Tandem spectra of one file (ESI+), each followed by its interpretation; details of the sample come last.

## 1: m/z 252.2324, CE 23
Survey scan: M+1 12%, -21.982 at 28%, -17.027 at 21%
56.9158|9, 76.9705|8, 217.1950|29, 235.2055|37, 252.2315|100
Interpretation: Ion formula C16H30NO+; adduct and structure open. (p = 0.98). RT 155 s.
Peak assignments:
- 217.1950 C16H25+ (loss of H2O + NH3)
- 235.2055 C16H27O+ (loss of NH3)
- 252.2315 C16H30NO+ precursor

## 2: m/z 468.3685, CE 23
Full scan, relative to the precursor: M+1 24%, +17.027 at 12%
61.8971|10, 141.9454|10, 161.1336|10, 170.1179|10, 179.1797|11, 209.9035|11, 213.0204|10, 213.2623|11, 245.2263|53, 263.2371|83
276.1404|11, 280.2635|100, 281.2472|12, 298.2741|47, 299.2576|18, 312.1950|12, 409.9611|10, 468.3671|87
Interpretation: Best ion formula, uncertain: C27H50NO5+. (p = 0.78). RT 168 s.
Peak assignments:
- 170.1179 C9H16NO2+
- 179.1797 C13H23+
- 245.2263 C18H29+
- 263.2371 C18H31O+
- 280.2635 C18H34NO+
- 281.2472 C18H33O2+
- 298.2741 C18H36NO2+
- 299.2576 C18H35O3+
- 468.3671 C27H50NO5+ precursor

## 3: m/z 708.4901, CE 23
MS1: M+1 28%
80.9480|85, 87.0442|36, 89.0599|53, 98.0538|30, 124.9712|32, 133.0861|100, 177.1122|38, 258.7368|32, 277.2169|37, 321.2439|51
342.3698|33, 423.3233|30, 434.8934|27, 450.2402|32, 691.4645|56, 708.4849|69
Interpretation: C36H70NO12+; most likely C36H66O12 as [M+NH4]+. No structure assigned. (p = 0.91). RT 187 s.
Ranked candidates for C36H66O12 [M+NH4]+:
- CCCCCCCCc1ccc(OCCOCCOCCOCCOCCOCCOCCOCCOCCOCCOCCO)cc1 (0.42)
- Octoxynol-11, CC(C)(C)CC(C)(C)c1ccc(OCCOCCOCCOCCOCCOCCOCCOCCOCCOCCOCCO)cc1 (0.36)
- other (0.22)
Peak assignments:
- 87.0442 C4H7O2+
- 89.0599 C4H9O2+
- 124.9712 CHO7+
- 133.0861 C6H13O3+
- 177.1122 C8H17O4+
- 277.2169 C18H29O2+
- 691.4645 C36H67O12+ (loss of NH3)
- 708.4849 C36H70NO12+ precursor

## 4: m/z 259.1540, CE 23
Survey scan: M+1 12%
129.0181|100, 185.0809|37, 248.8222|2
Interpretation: C13H23O5+; most likely C13H22O5 as [M+H]+. No structure assigned. Class: Keto acids and derivatives. (p = 0.94). RT 195 s.
Ranked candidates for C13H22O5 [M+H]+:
- bis(2-methylpropyl) 3-oxopentanedioate, CC(C)COC(=O)CC(=O)CC(=O)OCC(C)C (0.06)
- dibutyl 3-oxopentanedioate, CCCCOC(=O)CC(=O)CC(=O)OCCCC (0.06)
- dibutyl 2-acetylpropanedioate, CCCCOC(=O)C(C(C)=O)C(=O)OCCCC (0.06)
- bis(2-methylpropyl) 2-acetylpropanedioate, CC(=O)C(C(=O)OCC(C)C)C(=O)OCC(C)C (0.05)
- other (0.77)
Peak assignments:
- 129.0181 C5H5O4+
- 185.0809 C9H13O4+ (loss of C4H10O)

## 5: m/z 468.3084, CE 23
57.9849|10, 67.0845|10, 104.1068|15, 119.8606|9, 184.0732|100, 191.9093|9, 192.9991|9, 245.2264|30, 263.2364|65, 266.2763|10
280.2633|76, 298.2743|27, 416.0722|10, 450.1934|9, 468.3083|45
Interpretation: Ion formula C22H47NO7P+; adduct and structure open. Class: Glycerophospholipids. (p = 1.00). RT 203 s.
Peak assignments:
- 104.1068 C5H14NO+
- 184.0732 C5H15NO4P+
- 245.2264 C18H29+
- 280.2633 C18H34NO+
- 298.2743 C18H36NO2+
- 468.3083 C22H47NO7P+ precursor

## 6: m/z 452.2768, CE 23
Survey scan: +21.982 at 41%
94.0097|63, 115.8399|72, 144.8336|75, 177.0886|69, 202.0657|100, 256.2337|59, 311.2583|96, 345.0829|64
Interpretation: [M+H]+ of LPE 16:1, C21H42NO7P (rule-based lipid annotation). The chain is known only by its carbons and double bonds. RT 206 s.
Peak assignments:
- 311.2583 C19H35O3+

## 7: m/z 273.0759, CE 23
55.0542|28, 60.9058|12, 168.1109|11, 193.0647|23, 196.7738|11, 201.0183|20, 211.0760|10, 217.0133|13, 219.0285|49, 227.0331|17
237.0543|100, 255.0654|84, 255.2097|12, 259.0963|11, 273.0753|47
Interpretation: Ion formula C15H13O5+; adduct and structure open. (p = 0.96). RT 215 s.
Peak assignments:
- 55.0542 C4H7+
- 193.0647 C14H9O+ (loss of CH4O4)
- 211.0760 C14H11O2+ (loss of CH2O3)
- 219.0285 C11H7O5+ (loss of C4H6)
- 227.0331 C13H7O4+ (loss of C2H6O)
- 237.0543 C15H9O3+ (loss of 2 H2O)
- 255.0654 C15H11O4+ (loss of H2O)
- 273.0753 C15H13O5+ precursor

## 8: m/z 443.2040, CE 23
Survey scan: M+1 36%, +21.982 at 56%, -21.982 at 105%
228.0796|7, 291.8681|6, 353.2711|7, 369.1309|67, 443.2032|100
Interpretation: Ion formula C23H32NaO7+; adduct and structure open. (p = 0.93). RT 224 s.
Ranked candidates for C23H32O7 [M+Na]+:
- CC(C)COC(=O)C1C(=O)CC(C)(O)C(C(=O)OCC(C)C)C1c1ccc(O)cc1 (0.37)
- CC(C)COC(=O)C1C(=O)CC(C)(O)C(C(=O)OCC(C)C)C1c1cccc(O)c1 (0.06)
- other (0.57)
Peak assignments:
- 369.1309 C19H22NaO6+ (loss of C4H10O)
- 443.2032 C23H32NaO7+ precursor

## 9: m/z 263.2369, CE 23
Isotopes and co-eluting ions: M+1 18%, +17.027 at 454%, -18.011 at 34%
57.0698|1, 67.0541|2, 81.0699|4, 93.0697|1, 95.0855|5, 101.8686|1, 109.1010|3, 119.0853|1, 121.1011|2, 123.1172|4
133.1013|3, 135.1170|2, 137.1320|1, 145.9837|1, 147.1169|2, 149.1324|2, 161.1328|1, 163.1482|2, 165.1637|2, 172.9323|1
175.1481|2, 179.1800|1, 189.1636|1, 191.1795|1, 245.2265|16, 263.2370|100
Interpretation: Ion formula C18H31O+; adduct and structure open. Class: Fatty Acyls. (p = 1.00). RT 227 s.
Peak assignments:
- 57.0698 C4H9+
- 67.0541 C5H7+
- 81.0699 C6H9+
- 93.0697 C7H9+
- 95.0855 C7H11+
- 109.1010 C8H13+
- 119.0853 C9H11+
- 121.1011 C9H13+
- 123.1172 C9H15+
- 133.1013 C10H13+
- 135.1170 C10H15+
- 137.1320 C10H17+
- 147.1169 C11H15+
- 149.1324 C11H17+
- 161.1328 C12H17+
- 163.1482 C12H19+
- 165.1637 C12H21+ (loss of C6H10O)
- 175.1481 C13H19+ (loss of C5H12O)
- 179.1800 C13H23+ (loss of C5H8O)
- 189.1636 C14H21+ (loss of C4H10O)
- 191.1795 C14H23+ (loss of C4H8O)
- 245.2265 C18H29+ (loss of H2O)
- 263.2370 C18H31O+ precursor

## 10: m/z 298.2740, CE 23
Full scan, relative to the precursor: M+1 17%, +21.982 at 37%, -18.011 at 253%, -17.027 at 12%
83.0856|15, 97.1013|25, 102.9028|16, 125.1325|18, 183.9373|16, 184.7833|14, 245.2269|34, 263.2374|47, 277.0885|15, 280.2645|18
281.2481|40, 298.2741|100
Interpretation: Ion formula C18H36NO2+; adduct and structure open. (p = 1.00). RT 240 s.
Peak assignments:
- 83.0856 C6H11+
- 97.1013 C7H13+
- 125.1325 C9H17+
- 245.2269 C18H29+ (loss of 2 H2O + NH3)
- 263.2374 C18H31O+ (loss of H2O + NH3)
- 281.2481 C18H33O2+ (loss of NH3)
- 298.2741 C18H36NO2+ precursor

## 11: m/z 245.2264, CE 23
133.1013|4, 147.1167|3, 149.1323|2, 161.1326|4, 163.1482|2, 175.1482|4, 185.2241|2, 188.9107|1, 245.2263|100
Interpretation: Ion formula C18H29+; adduct and structure open. (p = 1.00). RT 241 s.
Peak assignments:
- 133.1013 C10H13+
- 147.1167 C11H15+ (loss of C7H14)
- 149.1323 C11H17+ (loss of C7H12)
- 161.1326 C12H17+ (loss of C6H12)
- 163.1482 C12H19+ (loss of C6H10)
- 175.1482 C13H19+ (loss of C5H10)
- 245.2263 C18H29+ precursor

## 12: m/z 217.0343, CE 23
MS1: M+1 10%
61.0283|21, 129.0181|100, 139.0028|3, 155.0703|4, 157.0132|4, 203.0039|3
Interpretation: Ion formula C8H9O7+; adduct and structure open. Class: Carboxylic acids and derivatives. (p = 0.97). RT 242 s.
Peak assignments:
- 61.0283 C2H5O2+
- 129.0181 C5H5O4+ (loss of C3H4O3)

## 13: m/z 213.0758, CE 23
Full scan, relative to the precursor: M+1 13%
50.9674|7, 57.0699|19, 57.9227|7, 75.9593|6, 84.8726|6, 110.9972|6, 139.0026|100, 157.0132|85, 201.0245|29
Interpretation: C10H13O5+; most likely C10H12O5 as [M+H]+. No structure assigned. Class: Furans. (p = 0.98). RT 243 s.
Ranked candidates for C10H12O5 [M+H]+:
- 2-butoxycarbonylfuran-3-carboxylic acid, CCCCOC(=O)c1occc1C(=O)O (0.08)
- 3-butoxycarbonylfuran-2-carboxylic acid, CCCCOC(=O)c1ccoc1C(=O)O (0.03)
- other (0.89)
Peak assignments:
- 57.0699 C4H9+
- 157.0132 C6H5O5+ (loss of C4H8)

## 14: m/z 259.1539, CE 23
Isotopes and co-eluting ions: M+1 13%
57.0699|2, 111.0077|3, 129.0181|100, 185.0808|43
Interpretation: C13H23O5+; most likely C13H22O5 as [M+H]+. No structure assigned. Class: Keto acids and derivatives. (p = 0.95). RT 248 s.
Ranked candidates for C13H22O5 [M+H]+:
- bis(2-methylpropyl) 3-oxopentanedioate, CC(C)COC(=O)CC(=O)CC(=O)OCC(C)C (0.07)
- dibutyl 3-oxopentanedioate, CCCCOC(=O)CC(=O)CC(=O)OCCCC (0.07)
- dibutyl 2-acetylpropanedioate, CCCCOC(=O)C(C(C)=O)C(=O)OCCCC (0.06)
- bis(2-methylpropyl) 2-acetylpropanedioate, CC(=O)C(C(=O)OCC(C)C)C(=O)OCC(C)C (0.05)
- other (0.75)
Peak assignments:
- 129.0181 C5H5O4+
- 185.0808 C9H13O4+ (loss of C4H10O)

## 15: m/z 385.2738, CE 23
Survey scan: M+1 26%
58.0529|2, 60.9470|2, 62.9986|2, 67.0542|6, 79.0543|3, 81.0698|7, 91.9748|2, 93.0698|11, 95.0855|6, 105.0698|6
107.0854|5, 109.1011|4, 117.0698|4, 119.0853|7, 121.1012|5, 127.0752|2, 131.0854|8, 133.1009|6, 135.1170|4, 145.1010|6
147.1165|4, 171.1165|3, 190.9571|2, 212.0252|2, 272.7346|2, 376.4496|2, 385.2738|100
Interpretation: Ion formula C25H37O3+; adduct and structure open. (p = 0.99). RT 253 s.
Peak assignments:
- 67.0542 C5H7+
- 79.0543 C6H7+
- 81.0698 C6H9+
- 93.0698 C7H9+
- 95.0855 C7H11+
- 105.0698 C8H9+
- 107.0854 C8H11+
- 109.1011 C8H13+
- 117.0698 C9H9+
- 119.0853 C9H11+
- 121.1012 C9H13+
- 127.0752 C7H11O2+
- 131.0854 C10H11+
- 133.1009 C10H13+
- 135.1170 C10H15+
- 145.1010 C11H13+
- 147.1165 C11H15+
- 171.1165 C13H15+
- 385.2738 C25H37O3+ precursor

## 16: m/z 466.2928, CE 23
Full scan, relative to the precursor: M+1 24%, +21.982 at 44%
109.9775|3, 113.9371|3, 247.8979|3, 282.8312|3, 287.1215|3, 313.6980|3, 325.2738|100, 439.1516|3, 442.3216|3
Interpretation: [M+H]+ of LPE 17:1, C22H44NO7P (rule-based lipid annotation). The chain is known only by its carbons and double bonds. RT 254 s.
Peak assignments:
- 325.2738 C20H37O3+

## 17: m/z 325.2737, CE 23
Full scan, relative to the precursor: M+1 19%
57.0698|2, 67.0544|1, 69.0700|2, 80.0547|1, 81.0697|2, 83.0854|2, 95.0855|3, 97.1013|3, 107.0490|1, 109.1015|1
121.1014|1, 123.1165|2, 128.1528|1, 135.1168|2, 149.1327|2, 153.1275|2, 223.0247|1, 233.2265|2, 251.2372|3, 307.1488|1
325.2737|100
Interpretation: Ion formula C20H37O3+; adduct and structure open. Possibly formed in the source. (p = 0.99) Co-elutes with scan 16, which gives this ion as a fragment: possibly formed in the source. RT 256 s.
Peak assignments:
- 57.0698 C4H9+
- 67.0544 C5H7+
- 69.0700 C5H9+
- 81.0697 C6H9+
- 83.0854 C6H11+
- 95.0855 C7H11+
- 97.1013 C7H13+
- 107.0490 C7H7O+
- 109.1015 C8H13+
- 121.1014 C9H13+
- 123.1165 C9H15+
- 135.1168 C10H15+
- 149.1327 C11H17+
- 153.1275 C10H17O+
- 233.2265 C17H29+ (loss of C3H8O3)
- 251.2372 C17H31O+ (loss of C3H6O2)
- 325.2737 C20H37O3+ precursor

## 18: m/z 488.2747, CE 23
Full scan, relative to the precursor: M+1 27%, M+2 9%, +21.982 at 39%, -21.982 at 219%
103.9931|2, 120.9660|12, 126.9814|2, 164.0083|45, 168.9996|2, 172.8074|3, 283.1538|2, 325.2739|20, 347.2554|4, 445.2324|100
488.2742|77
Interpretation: C22H44NNaO7P+; most likely C22H44NO7P as [M+Na]+. No structure assigned. Class: Glycerophospholipids. (p = 0.99). RT 256 s.
Peak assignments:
- 164.0083 C2H8NNaO4P+
- 325.2739 C20H37O3+
- 445.2324 C20H39NaO7P+ (loss of C2H5N)
- 488.2742 C22H44NNaO7P+ precursor

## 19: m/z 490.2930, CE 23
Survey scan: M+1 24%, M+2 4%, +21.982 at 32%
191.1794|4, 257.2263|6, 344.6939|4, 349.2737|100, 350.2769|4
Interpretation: Lipid: LPE 19:3 (C24H44NO7P, [M+H]+). RT 258 s.
Peak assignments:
- 191.1794 C14H23+
- 257.2263 C19H29+
- 349.2737 C22H37O3+

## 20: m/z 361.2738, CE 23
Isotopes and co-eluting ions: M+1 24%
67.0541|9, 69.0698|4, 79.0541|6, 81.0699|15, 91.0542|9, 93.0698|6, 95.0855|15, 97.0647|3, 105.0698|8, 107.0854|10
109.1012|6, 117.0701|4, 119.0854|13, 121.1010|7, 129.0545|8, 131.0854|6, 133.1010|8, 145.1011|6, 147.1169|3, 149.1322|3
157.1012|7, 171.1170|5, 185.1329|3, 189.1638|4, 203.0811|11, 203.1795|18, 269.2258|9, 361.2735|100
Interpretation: Ion formula C23H37O3+; adduct and structure open. (p = 1.00). RT 258 s.
Peak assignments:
- 67.0541 C5H7+
- 69.0698 C5H9+
- 79.0541 C6H7+
- 81.0699 C6H9+
- 91.0542 C7H7+
- 93.0698 C7H9+
- 95.0855 C7H11+
- 97.0647 C6H9O+
- 105.0698 C8H9+
- 107.0854 C8H11+
- 109.1012 C8H13+
- 117.0701 C9H9+
- 119.0854 C9H11+
- 121.1010 C9H13+
- 129.0545 C6H9O3+
- 131.0854 C10H11+
- 133.1010 C10H13+
- 145.1011 C11H13+
- 147.1169 C11H15+
- 149.1322 C11H17+
- 157.1012 C12H13+
- 171.1170 C13H15+
- 185.1329 C14H17+
- 189.1638 C14H21+
- 203.1795 C15H23+
- 269.2258 C20H29+ (loss of C3H8O3)
- 361.2735 C23H37O3+ precursor

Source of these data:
Sample origin: Homo sapiens
Instrument: Thermo Orbitrap Exploris 240
Study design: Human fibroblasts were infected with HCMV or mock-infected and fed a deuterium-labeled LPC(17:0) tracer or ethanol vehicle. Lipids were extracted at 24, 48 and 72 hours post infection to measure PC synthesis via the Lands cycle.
Sample metadata: time: 72 hours post infection; material: cultured fibroblast cells; treatment: HCMV infection (TB40/E-GFP); strain: HFF-hTERT fibroblasts
Title: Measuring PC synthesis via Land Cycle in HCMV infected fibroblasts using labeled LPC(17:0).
